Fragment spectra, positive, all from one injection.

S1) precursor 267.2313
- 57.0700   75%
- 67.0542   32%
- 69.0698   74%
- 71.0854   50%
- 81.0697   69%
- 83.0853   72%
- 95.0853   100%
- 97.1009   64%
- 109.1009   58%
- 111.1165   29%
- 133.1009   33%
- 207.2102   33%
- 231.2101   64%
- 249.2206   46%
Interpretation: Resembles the [M+H]+ spectrum of FA 18:2 (m/z 281.2475); the precursor differs by -CH2. That gives C17H30O2 ([M+H]+). Most simply one CH2 fewer (demethylated form or lower homolog), position undetermined. The formula is firmer than the structure. Eluted at 0.1 min.
Assigned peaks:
57.0700 C4H9+
67.0542 C5H7+
69.0698 C5H9+
71.0854 C5H11+
81.0697 C6H9+
83.0853 C6H11+
95.0853 C7H11+
97.1009 C7H13+
109.1009 C8H13+
111.1165 C8H15+
133.1009 C10H13+
207.2102 C15H27+
231.2101 C17H27+
249.2206 C17H29O+

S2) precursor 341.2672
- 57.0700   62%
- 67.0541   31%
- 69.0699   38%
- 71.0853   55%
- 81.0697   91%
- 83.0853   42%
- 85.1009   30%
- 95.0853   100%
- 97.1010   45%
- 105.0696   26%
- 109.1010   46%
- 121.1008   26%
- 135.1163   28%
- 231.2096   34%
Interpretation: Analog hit: MG 18:1 | [M+H]+ | delta -16.0313 | -CH4. Ion C20H37O4+, neutral C20H36O4. Treat the relationship as a lead only. Eluted at 0.2 min.
Assigned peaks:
57.0700 C4H9+
67.0541 C5H7+
69.0699 C5H9+
71.0853 C5H11+
81.0697 C6H9+
83.0853 C6H11+
85.1009 C6H13+
95.0853 C7H11+
97.1010 C7H13+
105.0696 C8H9+
109.1010 C8H13+
135.1163 C10H15+
231.2096 C17H27+

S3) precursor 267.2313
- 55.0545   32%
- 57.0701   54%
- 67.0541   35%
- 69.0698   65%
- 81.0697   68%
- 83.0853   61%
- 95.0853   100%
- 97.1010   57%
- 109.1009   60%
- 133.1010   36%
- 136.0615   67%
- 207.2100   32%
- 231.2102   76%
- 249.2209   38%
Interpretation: Ion formula C17H31O2+; adduct and structure open. Estimated probability 1.00. Eluted at 2.1 min.
Assigned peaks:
55.0545 C4H7+
57.0701 C4H9+
67.0541 C5H7+
69.0698 C5H9+
81.0697 C6H9+
83.0853 C6H11+
95.0853 C7H11+
97.1010 C7H13+
109.1009 C8H13+
133.1010 C10H13+
207.2100 C15H27+
231.2102 C17H27+
249.2209 C17H29O+

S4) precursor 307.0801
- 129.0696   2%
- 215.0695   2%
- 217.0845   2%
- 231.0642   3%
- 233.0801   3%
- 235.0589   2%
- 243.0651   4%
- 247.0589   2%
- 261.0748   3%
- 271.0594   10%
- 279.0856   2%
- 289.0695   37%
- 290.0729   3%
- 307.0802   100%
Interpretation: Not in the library, but it fragments like Thunberginol c (O=C1OC(c2ccc(O)cc2)Cc2cc(O)cc(O)c21) offset by +34.0055 = +H2O2. Ion C15H15O7+, neutral C15H14O7. The scaffold is a hypothesis. Eluted at 2.6 min.
Assigned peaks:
129.0696 C10H9+
215.0695 C13H11O3+
217.0845 C13H13O3+
231.0642 C13H11O4+
233.0801 C13H13O4+
243.0651 C14H11O4+
247.0589 C13H11O5+
261.0748 C14H13O5+
271.0594 C15H11O5+
279.0856 C14H15O6+
289.0695 C15H13O6+
307.0802 precursor

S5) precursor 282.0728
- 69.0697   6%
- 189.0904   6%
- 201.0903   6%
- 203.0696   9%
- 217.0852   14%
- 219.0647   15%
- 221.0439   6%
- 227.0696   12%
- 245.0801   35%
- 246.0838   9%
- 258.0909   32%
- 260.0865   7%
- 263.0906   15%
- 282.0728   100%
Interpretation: Ion formula C14H13NNaO4+; adduct and structure open. Another ion of the same compound would help confirm this. Estimated probability 0.93. Eluted at 3.0 min.
Assigned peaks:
69.0697 C5H9+
189.0904 C12H13O2+
201.0903 C13H13O2+
203.0696 C12H11O3+
217.0852 C13H13O3+
219.0647 C12H11O4+
221.0439 C12H8NNaO2+•
227.0696 C14H11O3+
245.0801 C14H13O4+
282.0728 precursor

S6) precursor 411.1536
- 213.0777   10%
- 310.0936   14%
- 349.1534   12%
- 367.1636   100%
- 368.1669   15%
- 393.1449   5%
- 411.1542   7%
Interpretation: Likely formula C22H22N2O6 ([M+H]+, ion C22H23N2O6+). Estimated probability 0.76. Eluted at 3.1 min.
Assigned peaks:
213.0777 C13H11NO2+•
310.0936 C17H14N2O4+•
349.1534 C21H21N2O3+
367.1636 C21H23N2O4+
393.1449 C22H21N2O5+
411.1542 precursor

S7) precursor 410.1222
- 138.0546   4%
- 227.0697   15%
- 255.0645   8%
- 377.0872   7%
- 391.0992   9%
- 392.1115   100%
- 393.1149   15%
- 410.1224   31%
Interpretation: Tentative composition C22H20NO7+. Estimated probability 0.53. Eluted at 3.6 min.
Assigned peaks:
138.0546 C7H8NO2+
227.0697 C14H11O3+
255.0645 C15H11O4+
392.1115 C22H18NO6+
410.1224 precursor

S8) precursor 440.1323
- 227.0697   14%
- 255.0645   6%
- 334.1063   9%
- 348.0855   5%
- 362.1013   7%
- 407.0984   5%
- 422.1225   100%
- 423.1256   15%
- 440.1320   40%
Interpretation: Tentative composition C23H22NO8+. Estimated probability 0.65. Eluted at 3.6 min.
Assigned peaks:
227.0697 C14H11O3+
255.0645 C15H11O4+
334.1063 C20H16NO4+
348.0855 C20H14NO5+
362.1013 C21H16NO5+
422.1225 C23H20NO7+
440.1320 precursor

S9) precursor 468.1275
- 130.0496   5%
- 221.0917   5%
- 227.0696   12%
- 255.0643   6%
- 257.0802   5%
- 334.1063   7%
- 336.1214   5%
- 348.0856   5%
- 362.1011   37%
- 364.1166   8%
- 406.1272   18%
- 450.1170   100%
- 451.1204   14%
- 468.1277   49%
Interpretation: Ion formula C24H22NO9+; adduct and structure open. Estimated probability 0.96. Eluted at 3.7 min.
Assigned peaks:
130.0496 C5H8NO3+
227.0696 C14H11O3+
255.0643 C15H11O4+
257.0802 C15H13O4+
334.1063 C20H16NO4+
336.1214 C20H18NO4+
348.0856 C20H14NO5+
362.1011 C21H16NO5+
364.1166 C21H18NO5+
406.1272 C23H20NO6+
450.1170 C24H20NO8+
468.1277 precursor

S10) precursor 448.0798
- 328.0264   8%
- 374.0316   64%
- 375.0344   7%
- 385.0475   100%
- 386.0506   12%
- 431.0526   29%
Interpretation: Tentative composition C19H18N3O8S+. Another ion of the same compound would help confirm this. Estimated probability 0.79. Eluted at 3.8 min.
Assigned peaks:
328.0264 C16H10NO5S+
374.0316 C17H12NO7S+
385.0475 C18H13N2O6S+
431.0526 C19H15N2O8S+

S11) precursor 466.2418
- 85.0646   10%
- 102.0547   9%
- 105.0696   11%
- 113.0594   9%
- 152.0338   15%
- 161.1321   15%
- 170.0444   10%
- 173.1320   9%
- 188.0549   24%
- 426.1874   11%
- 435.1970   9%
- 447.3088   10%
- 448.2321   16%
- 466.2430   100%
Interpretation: Ion formula C24H36NO8+; adduct and structure open. Estimated probability 0.98. Eluted at 3.9 min.
Assigned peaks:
85.0646 C5H9O+
102.0547 C4H8NO2+
105.0696 C8H9+
113.0594 C6H9O2+
152.0338 C7H6NO3+
161.1321 C12H17+
170.0444 C7H8NO4+
173.1320 C13H17+
188.0549 C7H10NO5+
448.2321 C24H34NO7+
466.2430 precursor

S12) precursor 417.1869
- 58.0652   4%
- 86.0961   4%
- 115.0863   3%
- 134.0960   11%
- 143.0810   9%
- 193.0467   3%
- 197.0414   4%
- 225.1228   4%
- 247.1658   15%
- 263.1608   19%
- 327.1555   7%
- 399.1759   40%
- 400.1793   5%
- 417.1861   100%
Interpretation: Likely formula C21H30O7 ([M+Na]+, ion C21H30NaO7+). Estimated probability 0.94. Eluted at 4.3 min.
Assigned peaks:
193.0467 C8H10NaO4+
197.0414 C7H10NaO5+
247.1658 C14H24NaO2+
263.1608 C14H24NaO3+
327.1555 C18H24NaO4+
399.1759 C21H28NaO6+
417.1861 precursor

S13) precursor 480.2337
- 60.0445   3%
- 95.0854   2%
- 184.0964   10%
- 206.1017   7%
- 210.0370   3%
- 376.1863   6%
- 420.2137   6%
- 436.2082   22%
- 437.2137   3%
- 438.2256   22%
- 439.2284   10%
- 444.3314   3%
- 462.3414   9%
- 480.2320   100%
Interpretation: Likely formula C26H35NO6 ([M+Na]+, ion C26H35NNaO6+). Estimated probability 0.93. Eluted at 5.8 min.
Assigned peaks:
60.0445 C2H6NO+
95.0854 C7H11+
184.0964 C9H14NO3+
206.1017 C8H16NO5+
210.0370 C7H9NNaO5+
376.1863 C22H27NNaO3+
420.2137 C24H31NNaO4+
436.2082 C24H31NNaO5+
480.2320 precursor

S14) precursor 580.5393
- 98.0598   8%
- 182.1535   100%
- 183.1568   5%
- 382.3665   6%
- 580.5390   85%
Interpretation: Formula C35H69N3O3 ([M+H]+), rings plus double bonds: 3. No structure assigned. Eluted at 8.5 min.
Assigned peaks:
98.0598 C5H8NO+
182.1535 C11H20NO+
382.3665 C24H48NO2+
580.5390 precursor

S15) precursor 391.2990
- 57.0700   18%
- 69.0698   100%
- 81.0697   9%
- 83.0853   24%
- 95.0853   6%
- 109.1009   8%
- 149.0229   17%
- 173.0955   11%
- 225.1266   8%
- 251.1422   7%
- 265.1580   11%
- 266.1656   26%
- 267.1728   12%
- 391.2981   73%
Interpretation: Precursor ion composition C28H39O+; no structure assigned. Eluted at 8.5 min.
Assigned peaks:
57.0700 C4H9+
69.0698 C5H9+
81.0697 C6H9+
83.0853 C6H11+
95.0853 C7H11+
109.1009 C8H13+
173.0955 C12H13O+
225.1266 C16H17O+
251.1422 C18H19O+
265.1580 C19H21O+
266.1656 C19H22O+•
267.1728 C19H23O+
391.2981 precursor

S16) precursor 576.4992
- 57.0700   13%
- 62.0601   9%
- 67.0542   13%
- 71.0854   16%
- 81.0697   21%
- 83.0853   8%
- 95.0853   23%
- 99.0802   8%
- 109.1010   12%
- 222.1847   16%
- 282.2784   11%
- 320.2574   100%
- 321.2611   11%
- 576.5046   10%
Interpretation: Formula only (level 4): C34H62FN5O, [M+H]+. Eluted at 10.1 min.
Assigned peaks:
57.0700 C4H9+
62.0601 C2H8NO+
67.0542 C5H7+
71.0854 C5H11+
81.0697 C6H9+
83.0853 C6H11+
95.0853 C7H11+
99.0802 C6H11O+
109.1010 C8H13+
222.1847 C14H24NO+
282.2784 C18H36NO+
320.2574 C18H32N4O+•
576.5046 precursor

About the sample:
Source: Alternaria
Instrument: Q Exactive
Material: fungal culture extract
Time: 3 weeks
Method: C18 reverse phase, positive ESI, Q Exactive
Extract: ethyl acetate
Project: Chemical and Genetic Fungal Diversity
Keywords: LCMS, ALTERNARIA
